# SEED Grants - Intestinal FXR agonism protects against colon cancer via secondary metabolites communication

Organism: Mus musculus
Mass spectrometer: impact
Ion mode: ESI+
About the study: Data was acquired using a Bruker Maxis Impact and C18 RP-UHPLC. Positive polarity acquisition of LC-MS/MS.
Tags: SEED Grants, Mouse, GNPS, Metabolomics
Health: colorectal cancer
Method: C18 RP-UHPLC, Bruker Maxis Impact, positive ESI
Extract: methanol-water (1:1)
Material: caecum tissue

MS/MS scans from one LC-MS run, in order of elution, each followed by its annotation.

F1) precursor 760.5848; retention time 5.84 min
184.0719 999 C5H15NO4P+
264.2672 820 C18H34N+
265.2708 215
380.2573 85
185.0772 66
362.2430 58 C18H37NO4P+
247.2423 49 C18H31+
760.5843 31 C42H83NO8P+ precursor
124.9978 23
ID: Lipid: PC 34:1 (C42H82NO8P, [M+H]+). Sum composition; the individual chains are not resolved.

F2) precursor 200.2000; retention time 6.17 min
200.1991 999 C12H26NO+ precursor
102.0904 121 C5H12NO+ (C7H14 lost)
114.0909 76 C6H12NO+ (C6H14 lost)
95.0853 54 C7H11+ (C5H15NO lost)
161.0950 44
116.1068 44 C6H14NO+ (C6H12 lost)
96.9421 40
146.0658 36
132.9572 35
ID: Ion C12H26NO+, likely [M+H]+ of C12H25NO; structure open. Estimated probability 0.93.
Chance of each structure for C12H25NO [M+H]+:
- Dodecanamide, CCCCCCCCCCCC(N)=O 0.30
- N,N-Dimethyldecanamide, CCCCCCCCCC(=O)N(C)C 0.08
- N-decylacetamide, CCCCCCCCCCNC(C)=O 0.06
- none of these 0.56

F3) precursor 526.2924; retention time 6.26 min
385.2732 999 C25H37O3+ (C2H8NO4P lost)
354.2769 306
386.2765 243
105.0703 167 C8H9+
131.0849 159 C10H11+
481.2326 155 C25H38O7P+ (C2H7N lost)
145.1012 152 C11H13+
119.0855 123 C9H11+
117.0694 118 C9H9+
98.9848 116 H4O4P+
91.0553 111 C7H7+
159.1150 99
133.1008 96 C10H13+
143.0847 86 C11H11+
107.0863 86 C8H11+
157.1007 81 C12H13+
93.0708 77 C7H9+
184.0725 75 C5H15NO4P+
ID: The ion is C27H45NO7P+. Likely class: Glycerophospholipids. Estimated probability 1.00.

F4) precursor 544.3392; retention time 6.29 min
184.0728 999 C5H15NO4P+
483.2480 882
484.2510 272
104.1074 201 C5H14NO+
544.3392 159 C28H51NO7P+ precursor
146.9807 141
337.2725 130 C21H37O3+
542.3217 84
185.0764 69
124.9992 61 C2H6O4P+
485.2510 56
526.3290 36
86.0972 22
105.1116 21
439.2217 21
ID: The ion is C28H51NO7P+. Likely class: Glycerophospholipids. Estimated probability 1.00.

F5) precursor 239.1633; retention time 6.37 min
179.1430 999 C12H19O+ (C2H4O2 lost)
123.0816 263 C8H11O+ (C6H12O2 lost)
180.1441 171
109.0654 98 C7H9O+ (C7H14O2 lost)
124.0835 63
194.1625 56
105.0695 55 C8H9+ (C6H14O3 lost)
123.1135 48
193.1578 24
179.0362 24
159.1206 23
79.0477 22
93.0708 21
95.0829 21
ID: Ion C14H23O3+, likely [M+H]+ of C14H22O3; structure open. Estimated probability 0.96.
Chance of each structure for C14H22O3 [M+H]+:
- 3,4-Dimethyl-5-pentyl-2-furanpropanoic acid, CCCCCc1oc(CCC(=O)O)c(C)c1C 0.25
- none of these 0.75

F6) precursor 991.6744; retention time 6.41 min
184.0728 999 C5H15NO4P+
496.3399 693
991.6732 220 C48H101N2O14P2+ precursor
497.3433 165
185.0760 55
478.3295 27
498.3464 26
ID: The ion is C48H101N2O14P2+. Likely class: Glycerophospholipids. Estimated probability 0.98.

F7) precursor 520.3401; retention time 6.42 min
184.0728 999 C5H15NO4P+
313.2733 462 C19H37O3+
146.9813 305
459.2481 251
104.1075 145 C5H14NO+
314.2773 124
520.3398 119 C26H51NO7P+ precursor
460.2511 87
518.3210 75
124.9996 60 C2H6O4P+
185.0761 56
502.3299 46 C26H49NO6P+ (H2O lost)
86.0974 27
257.2471 27
337.2722 26
239.2345 23
164.9915 21
315.2778 21
ID: The ion is C26H51NO7P+. Likely class: Glycerophospholipids. Estimated probability 1.00.

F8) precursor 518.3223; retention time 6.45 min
184.0729 999
313.2733 587 C19H37O3+
146.9813 457 C2H5NaO4P+
459.2484 309 C21H41NaO7P+ (C3H9N lost)
314.2769 132
104.1074 111 C5H14NO+
518.3217 105 C24H50NNaO7P+ precursor
460.2514 75
125.0000 54
185.0760 41
239.2380 37
164.9904 31
257.2471 30
337.2736 29
502.3307 29
258.1126 25
315.2795 23
86.0971 23
ID: The ion is C24H50NNaO7P+. Likely class: Glycerophospholipids. Estimated probability 1.00.

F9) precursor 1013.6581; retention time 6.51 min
518.3229 999
459.2492 371
519.3265 245
104.1077 240 C5H14NO+
1013.6553 167
1011.1522 100
460.2527 78
520.3361 74
496.3417 72
1011.6522 54
1010.6467 45
510.3570 37
184.0729 30
515.3142 25
763.4865 23
762.9828 22
ID: The ion is C48H100N2NaO14P2+. Likely class: Glycerophospholipids. Estimated probability 0.99.

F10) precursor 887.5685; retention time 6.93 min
627.5383 999 C41H71O4+
341.3060 727 C21H41O3+
628.5400 525
629.5484 274
184.0727 194
283.0178 113 C15H8O4P+
342.3044 83
395.3181 80 C24H43O4+
269.2240 76 C20H29+
267.2646 67
625.5239 64
203.1803 57 C15H23+
119.0847 55 C9H11+
630.5554 51
121.1024 47 C9H13+
213.1660 42 C16H21+
825.5018 41
175.1458 41
ID: Ion C47H84O13P+, likely [M+H]+ of C47H83O13P; structure open. Likely class: Glycerophospholipids. Estimated probability 0.96.

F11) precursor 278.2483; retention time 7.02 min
95.0868 999 C7H11+ (C11H21NO lost)
109.1026 551 C8H13+ (C10H19NO lost)
121.1023 399 C9H13+ (C9H19NO lost)
105.0711 370 C8H9+ (C10H23NO lost)
107.0853 369 C8H11+ (C10H21NO lost)
145.1014 319 C11H13+ (C7H19NO lost)
261.2257 310
91.0560 270 C7H7+ (C11H25NO lost)
131.0851 262 C10H11+ (C8H21NO lost)
93.0690 247 C7H9+ (C11H23NO lost)
133.1028 231 C10H13+ (C8H19NO lost)
135.1165 204 C10H15+ (C8H17NO lost)
117.0692 183 C9H9+ (C9H23NO lost)
79.0556 160 C6H7+ (C12H25NO lost)
243.2101 137 C18H27+ (H2O + NH3 lost)
161.1321 132 C12H17+ (C6H15NO lost)
114.0942 130
149.0992 128
ID: The ion is C18H32NO+. Estimated probability 0.94.

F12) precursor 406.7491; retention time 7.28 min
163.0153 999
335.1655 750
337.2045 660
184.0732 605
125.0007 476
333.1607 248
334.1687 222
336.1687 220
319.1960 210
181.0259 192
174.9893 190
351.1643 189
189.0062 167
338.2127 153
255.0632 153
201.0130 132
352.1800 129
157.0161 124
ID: Unassigned.

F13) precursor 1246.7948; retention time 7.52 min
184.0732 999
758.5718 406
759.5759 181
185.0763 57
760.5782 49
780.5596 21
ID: Unknown.

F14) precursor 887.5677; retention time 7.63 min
627.5380 999 C41H71O4+
341.3045 505 C21H41O3+
628.5365 380
184.0747 252
342.3084 202
629.5477 199
203.1786 143 C15H23+
283.0206 128
267.2702 74 C18H35O+
625.5280 55
175.1490 53 C13H19+
630.5534 50
119.0863 50 C9H11+
395.3152 44 C24H43O4+
109.1028 41 C8H13+
146.9833 38
343.3162 36
245.2290 33
ID: Ion C47H84O13P+, likely [M+H]+ of C47H83O13P; structure open. Likely class: Glycerophospholipids. Estimated probability 0.96.

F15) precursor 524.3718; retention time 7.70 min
184.0741 999
104.1090 133
185.0781 103
524.3707 85 C26H55NO7P+ precursor
478.3291 82 C24H49NO6P+ (C2H6O lost)
337.2062 34
521.3168 25
355.2151 25
506.3618 24
181.0238 23
338.2148 22
341.3060 21
ID: The ion is C26H55NO7P+. Estimated probability 1.00.

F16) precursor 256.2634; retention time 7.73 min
256.2635 999 C16H34NO+ precursor
102.0924 117 C5H12NO+ (C11H22 lost)
144.1398 40 C8H18NO+ (C8H16 lost)
88.0785 26
116.1077 26 C6H14NO+ (C10H20 lost)
107.0847 25 C8H11+ (C8H23NO lost)
120.0815 22
95.0871 20 C7H11+ (C9H23NO lost)
186.1832 18 C11H24NO+ (C5H10 lost)
130.1229 18 C7H16NO+ (C9H18 lost)
172.1696 17 C10H22NO+ (C6H12 lost)
103.0975 16
200.2020 15 C12H26NO+ (C4H8 lost)
158.1517 12
121.1013 11 C9H13+ (C7H21NO lost)
93.0705 10 C7H9+ (C9H25NO lost)
125.0969 9 C8H13O+ (C8H21N lost)
111.0805 9 C7H11O+ (C9H23N lost)
ID: Ion C16H34NO+, likely [M+H]+ of C16H33NO; structure open. Likely class: Fatty Acyls. Estimated probability 0.92.
Chance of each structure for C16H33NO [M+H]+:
- amylamine-C11:0, CCCCCCCCCCC(=O)NCCCCC 0.06
- none of these 0.94

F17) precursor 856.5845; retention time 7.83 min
184.0727 999
673.5186 589
797.5109 456 C45H75NaO8P+ (C3H9N lost)
856.5842 434 C48H84NNaO8P+ precursor
146.9810 324 C2H5NaO4P+
674.5156 283
675.5331 231
798.5184 160
502.3289 97
676.5320 86
651.5420 83
799.5157 83
283.0168 82
478.3355 80
671.4970 71
854.5718 68
652.5377 54
576.5074 53
ID: The ion is C48H84NNaO8P+. Likely class: Glycerophospholipids. Estimated probability 0.97.

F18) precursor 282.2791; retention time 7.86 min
107.0863 999 C8H11+ (C10H25NO lost)
240.2674 991 C16H34N+ (C2H2O lost)
121.1013 845 C9H13+ (C9H23NO lost)
111.0816 795 C7H11O+ (C11H25N lost)
100.0766 697 C5H10NO+ (C13H26 lost)
97.1022 654 C7H13+ (C11H23NO lost)
95.0856 625 C7H11+ (C11H25NO lost)
135.1167 612 C10H15+ (C8H21NO lost)
109.1009 594 C8H13+ (C10H23NO lost)
97.0660 527 C6H9O+ (C12H27N lost)
114.0909 516 C6H12NO+ (C12H24 lost)
93.0701 506 C7H9+ (C11H27NO lost)
282.2772 400 C18H36NO+ precursor
265.2531 377 C18H33O+ (NH3 lost)
91.0552 344 C7H7+ (C11H29NO lost)
111.1167 329 C8H15+ (C10H21NO lost)
149.1330 325 C11H17+ (C7H19NO lost)
125.0960 255 C8H13O+ (C10H23N lost)
ID: The ion is C18H36NO+. Estimated probability 0.99.

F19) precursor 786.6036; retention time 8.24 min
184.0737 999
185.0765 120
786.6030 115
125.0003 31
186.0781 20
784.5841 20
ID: Lipid: PC 36:2 (C44H84NO8P, [M+H]+).

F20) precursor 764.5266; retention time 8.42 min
184.0731 999 C5H15NO4P+
623.5065 231 C41H67O4+ (C2H8NO4P lost)
185.0761 146
624.5117 98
186.0783 78
625.5125 27
761.5851 26
313.2730 22
ID: The ion is C43H75NO8P+. Likely class: Glycerophospholipids. Estimated probability 0.99.
